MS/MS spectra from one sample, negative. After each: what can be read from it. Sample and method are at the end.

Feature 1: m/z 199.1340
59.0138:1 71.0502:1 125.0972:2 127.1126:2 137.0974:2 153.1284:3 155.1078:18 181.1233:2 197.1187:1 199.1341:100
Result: Composition C11H19O3-; not identified further. (p = 1.00). Collision energy 27.5.
Peaks:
  59.0138: C2H3O2- (loss of C9H16O)
  71.0502: C4H7O- (loss of C7H12O2)
  125.0972: C8H13O- (loss of C3H6O2)
  127.1126: C8H15O- (loss of C3H4O2)
  137.0974: C9H13O- (loss of C2H6O2)
  153.1284: C10H17O- (loss of CH2O2)
  155.1078: C9H15O2- (loss of C2H4O)
  181.1233: C11H17O2- (loss of H2O)
  199.1341: precursor

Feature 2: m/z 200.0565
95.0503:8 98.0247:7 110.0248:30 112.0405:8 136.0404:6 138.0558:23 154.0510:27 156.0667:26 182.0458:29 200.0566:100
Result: Composition C8H10NO5-; not identified further. (p = 0.99). Collision energy 27.5.
Peaks:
  95.0503: C6H7O- (loss of C2H3NO4)
  98.0247: C4H4NO2- (loss of C4H6O3)
  110.0248: C5H4NO2- (loss of C3H6O3)
  112.0405: C5H6NO2- (loss of C3H4O3)
  136.0404: C7H6NO2- (loss of CH2O2 + H2O)
  138.0558: C7H8NO2- (loss of CH2O3)
  154.0510: C7H8NO3- (loss of CH2O2)
  156.0667: C7H10NO3- (loss of CO2)
  182.0458: C8H8NO4- (loss of H2O)
  200.0566: precursor

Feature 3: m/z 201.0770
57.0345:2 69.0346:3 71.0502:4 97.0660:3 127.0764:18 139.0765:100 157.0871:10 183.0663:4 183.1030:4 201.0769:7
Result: Ion C9H13O5-, likely [M-H]- of C9H14O5; structure open. (p = 0.98). Collision energy 27.5.
Peaks:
  127.0764: C7H11O2- (loss of C2H2O3)
  139.0765: C8H11O2- (loss of CH2O3)
  157.0871: C8H13O3- (loss of CO2)
  183.0663: C9H11O4- (loss of H2O)
  201.0769: precursor

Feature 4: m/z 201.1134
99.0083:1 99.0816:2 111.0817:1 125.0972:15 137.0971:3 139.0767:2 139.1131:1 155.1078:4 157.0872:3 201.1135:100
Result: Composition C10H17O4-; not identified further. (p = 0.99). Collision energy 27.5.
Peaks:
  99.0816: C6H11O- (loss of C4H6O3)
  111.0817: C7H11O- (loss of C3H6O3)
  125.0972: C8H13O- (loss of C2H4O3)
  137.0971: C9H13O- (loss of CH2O2 + H2O)
  139.0767: C8H11O2- (loss of C2H6O2)
  139.1131: C9H15O- (loss of CH2O3)
  155.1078: C9H15O2- (loss of CH2O2)
  157.0872: C8H13O3- (loss of C2H4O)
  201.1135: precursor

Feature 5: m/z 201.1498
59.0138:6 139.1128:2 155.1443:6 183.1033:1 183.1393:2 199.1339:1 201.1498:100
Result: Composition C11H21O3-; not identified further. (p = 1.00). Collision energy 27.5.
Peaks:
  59.0138: C2H3O2- (loss of C9H18O)
  139.1128: C9H15O- (loss of C2H6O2)
  155.1443: C10H19O- (loss of CH2O2)
  183.1393: C11H19O2- (loss of H2O)
  201.1498: precursor

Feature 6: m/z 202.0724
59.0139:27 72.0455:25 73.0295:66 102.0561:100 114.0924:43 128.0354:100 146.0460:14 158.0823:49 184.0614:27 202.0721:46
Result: Composition C8H12NO5-; not identified further. Class: Carboxylic acids and derivatives. (p = 1.00). Collision energy 27.5.
Peaks:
  59.0139: C2H3O2- (loss of C6H9NO3)
  72.0455: C3H6NO- (loss of C5H6O4)
  73.0295: C3H5O2- (loss of C5H7NO3)
  102.0561: C4H8NO2- (loss of C4H4O3)
  114.0924: C6H12NO- (loss of C2O4)
  128.0354: C5H6NO3- (loss of C3H6O2)
  146.0460: C5H8NO4- (loss of C3H4O)
  158.0823: C7H12NO3- (loss of CO2)
  184.0614: C8H10NO4- (loss of H2O)
  202.0721: precursor

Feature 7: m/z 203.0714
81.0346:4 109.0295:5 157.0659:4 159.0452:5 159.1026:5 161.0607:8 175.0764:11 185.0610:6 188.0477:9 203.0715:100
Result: Composition C12H11O3-; not identified further. (p = 1.00). Collision energy 27.5.
Peaks:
  81.0346: C5H5O- (loss of C7H6O2)
  109.0295: C6H5O2- (loss of C6H6O)
  157.0659: C11H9O- (loss of CH2O2)
  159.0452: C10H7O2- (loss of C2H4O)
  161.0607: C10H9O2- (loss of C2H2O)
  175.0764: C11H11O2- (loss of CO)
  185.0610: C12H9O2- (loss of H2O)
  188.0477: C11H8O3-•
  203.0715: precursor

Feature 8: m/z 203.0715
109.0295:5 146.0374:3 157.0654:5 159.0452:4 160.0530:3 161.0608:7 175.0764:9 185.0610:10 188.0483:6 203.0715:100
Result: Composition C12H11O3-; not identified further. (p = 1.00). Collision energy 27.5.
Peaks:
  109.0295: C6H5O2- (loss of C6H6O)
  146.0374: C9H6O2-•
  157.0654: C11H9O- (loss of CH2O2)
  159.0452: C10H7O2- (loss of C2H4O)
  160.0530: C10H8O2-•
  161.0608: C10H9O2- (loss of C2H2O)
  175.0764: C11H11O2- (loss of CO)
  185.0610: C12H9O2- (loss of H2O)
  188.0483: C11H8O3-•
  203.0715: precursor

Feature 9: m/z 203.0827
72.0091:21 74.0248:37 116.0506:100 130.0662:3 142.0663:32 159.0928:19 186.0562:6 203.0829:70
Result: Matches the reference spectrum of Tryptophan. Formula C11H12N2O2, ion [M-H]-, structure NC(Cc1c[nH]c2ccccc12)C(=O)O. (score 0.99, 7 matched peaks). Collision energy 27.5.
Peaks:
  72.0091: C2H2NO2- (loss of C9H9N)
  74.0248: C2H4NO2- glycinate
  116.0506: C8H6N- (loss of C3H5NO2)
  130.0662: C9H8N- (loss of C2H3NO2)
  142.0663: C10H8N- (loss of CH3NO2)
  159.0928: C10H11N2- (loss of CO2)
  186.0562: C11H8NO2- (loss of NH3)
  203.0829: precursor

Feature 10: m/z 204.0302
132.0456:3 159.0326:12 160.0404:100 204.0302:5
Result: Ion C10H6NO4-, likely [M-H]- of C10H7NO4; structure open. (p = 0.99). Collision energy 27.5.
Peaks:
  159.0326: C9H5NO2-•
  160.0404: C9H6NO2- (loss of CO2)
  204.0302: precursor

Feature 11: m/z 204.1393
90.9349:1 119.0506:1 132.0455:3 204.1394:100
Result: Ion C13H18NO-, likely [M-H]- of C13H19NO; structure open. (p = 0.93). Collision energy 27.5.
Peaks:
  119.0506: C8H7O- (loss of C5H11N)
  132.0455: C8H6NO- (loss of C5H12)
  204.1394: precursor

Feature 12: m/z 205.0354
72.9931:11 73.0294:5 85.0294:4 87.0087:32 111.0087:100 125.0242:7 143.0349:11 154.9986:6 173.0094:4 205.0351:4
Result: Ion C7H9O7-, likely [M-H]- of C7H10O7; structure open. (p = 0.99). Collision energy 27.5.
Peaks:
  72.9931: C2HO3- (loss of C5H8O4)
  73.0294: C3H5O2- (loss of C4H4O5)
  85.0294: C4H5O2- (loss of C3H4O5)
  87.0087: C3H3O3- (loss of C4H6O4)
  111.0087: C5H3O3- (loss of C2H6O4)
  125.0242: C6H5O3- (loss of CH4O4)
  143.0349: C6H7O4- (loss of CH2O3)
  173.0094: C6H5O6- (loss of CH4O)
  205.0351: precursor

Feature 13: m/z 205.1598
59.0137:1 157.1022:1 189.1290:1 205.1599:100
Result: Ion C14H21O-, likely [M-H]- of C14H22O; structure open. (p = 0.97). Collision energy 27.5.
Ranked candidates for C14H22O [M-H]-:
  30% 2,6-Di-tert-butylphenol, CC(C)(C)c1cccc(C(C)(C)C)c1O
  6% 2,5-Di-tert-butylphenol, CC(C)(C)c1ccc(C(C)(C)C)c(O)c1
  5% 2,4-di-tert-Butylphenol, CC(C)(C)c1ccc(O)c(C(C)(C)C)c1
  59% none of these
Peaks:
  157.1022: C12H13- (loss of C2H8O)
  189.1290: C13H17O- (loss of CH4)
  205.1599: precursor

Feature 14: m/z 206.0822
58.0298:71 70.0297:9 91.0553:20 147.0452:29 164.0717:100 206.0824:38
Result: C11H13NO3, seen as [M-H]-. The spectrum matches N-acetylphenylalanine, CC(=O)NC(Cc1ccccc1)C(=O)O (MSI level 2). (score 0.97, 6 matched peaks). Collision energy 27.5.
Peaks:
  58.0298: C2H4NO- (loss of C9H8O2)
  70.0297: C3H4NO- (loss of C8H8O2)
  91.0553: C7H7- (loss of C4H5NO3)
  147.0452: C9H7O2- (loss of C2H5NO)
  164.0717: C9H10NO2- (loss of C2H2O)
  206.0824: precursor

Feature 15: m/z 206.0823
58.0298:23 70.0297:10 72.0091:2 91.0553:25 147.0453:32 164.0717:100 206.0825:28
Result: Neutral formula C11H13NO3 ([M-H]-); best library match N-acetylphenylalanine, SMILES CC(=O)NC(Cc1ccccc1)C(=O)O. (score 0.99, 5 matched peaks). Collision energy 27.5.
Peaks:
  58.0298: C2H4NO- (loss of C9H8O2)
  70.0297: C3H4NO- (loss of C8H8O2)
  91.0553: C7H7- (loss of C4H5NO3)
  147.0453: C9H7O2- (loss of C2H5NO)
  164.0717: C9H10NO2- (loss of C2H2O)
  206.0825: precursor

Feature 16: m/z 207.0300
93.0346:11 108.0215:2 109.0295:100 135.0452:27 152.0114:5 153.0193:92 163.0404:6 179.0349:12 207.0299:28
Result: Ion C10H7O5-, likely [M-H]- of C10H8O5; structure open. (p = 0.98). Collision energy 27.5.
Ranked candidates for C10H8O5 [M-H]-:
  19% C=C(C=O)Oc1cc(C(=O)O)ccc1O (in silico)
  81% none of these
Peaks:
  93.0346: C6H5O- (loss of C4H2O4)
  109.0295: C6H5O2- (loss of C4H2O3)
  135.0452: C8H7O2- (loss of C2O3)
  153.0193: C7H5O4- (loss of C3H2O)
  163.0404: C9H7O3- (loss of CO2)
  179.0349: C9H7O4- (loss of CO)
  207.0299: precursor

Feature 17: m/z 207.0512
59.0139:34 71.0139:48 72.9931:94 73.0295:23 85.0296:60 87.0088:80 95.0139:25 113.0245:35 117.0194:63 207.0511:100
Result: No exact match. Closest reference: 2,3,4,5-tetrahydroxy-6-oxohexanoic acid, O=CC(O)C(O)C(O)C(O)C(=O)O ([M-H]- 193.0354), shifted by +14.0157 (+CH2). Formula C7H12O7, [M-H]-. The formula is firmer than the structure. Collision energy 27.5.
Peaks:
  59.0139: C2H3O2- (loss of C5H8O5)
  71.0139: C3H3O2- (loss of C4H8O5)
  72.9931: C2HO3- (loss of C5H10O4)
  73.0295: C3H5O2- (loss of C4H6O5)
  85.0296: C4H5O2- (loss of C3H6O5)
  87.0088: C3H3O3- (loss of C4H8O4)
  95.0139: C5H3O2- (loss of C2H8O5)
  113.0245: C5H5O3- (loss of C2H6O4)
  117.0194: C4H5O4- (loss of C3H6O3)
  207.0511: precursor

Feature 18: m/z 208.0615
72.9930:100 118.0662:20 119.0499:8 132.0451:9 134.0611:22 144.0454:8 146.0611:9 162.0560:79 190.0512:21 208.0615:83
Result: Level 3: related to the [M-H]- ion of N-Benzoyl-(2R,3S)-3-phenylisoserine, O=C(NC(c1ccccc1)C(O)C(=O)O)c1ccccc1, with -C6H4 (-76.0313 Da). So [M-H]- of C10H11NO4. The formula is firmer than the structure. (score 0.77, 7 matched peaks). Collision energy 27.5.
Peaks:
  72.9930: C2HO3- (loss of C8H9NO)
  119.0499: C8H7O- (loss of C2H3NO3)
  132.0451: C8H6NO- (loss of C2H4O3)
  134.0611: C8H8NO- (loss of C2H2O3)
  162.0560: C9H8NO2- (loss of CH2O2)
  190.0512: C10H8NO3- (loss of H2O)
  208.0615: precursor

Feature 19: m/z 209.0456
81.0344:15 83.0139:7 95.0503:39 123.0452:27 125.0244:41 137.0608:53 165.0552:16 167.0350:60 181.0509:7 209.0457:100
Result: Composition C10H9O5-; not identified further. (p = 1.00). Collision energy 27.5.
Peaks:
  81.0344: C5H5O- (loss of C5H4O4)
  83.0139: C4H3O2- (loss of C6H6O3)
  95.0503: C6H7O- (loss of C4H2O4)
  123.0452: C7H7O2- (loss of C3H2O3)
  125.0244: C6H5O3- (loss of C4H4O2)
  137.0608: C8H9O2- (loss of C2O3)
  165.0552: C9H9O3- (loss of CO2)
  167.0350: C8H7O4- (loss of C2H2O)
  181.0509: C9H9O4- (loss of CO)
  209.0457: precursor

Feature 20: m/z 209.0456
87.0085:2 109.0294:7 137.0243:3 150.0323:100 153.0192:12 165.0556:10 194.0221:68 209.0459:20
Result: Composition C10H9O5-; not identified further. (p = 1.00). Collision energy 27.5.
Peaks:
  109.0294: C6H5O2- (loss of C4H4O3)
  150.0323: C8H6O3-•
  153.0192: C7H5O4- (loss of C3H4O)
  165.0556: C9H9O3- (loss of CO2)
  194.0221: C9H6O5-•
  209.0459: precursor

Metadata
Source given for the study: Taxus wallichiana var. chinensis
Mass spectrometer: Q Exactive
Project: Reference metabolome of Taxus wallichiana var. chinensis, several tissues, redundant spectra removed
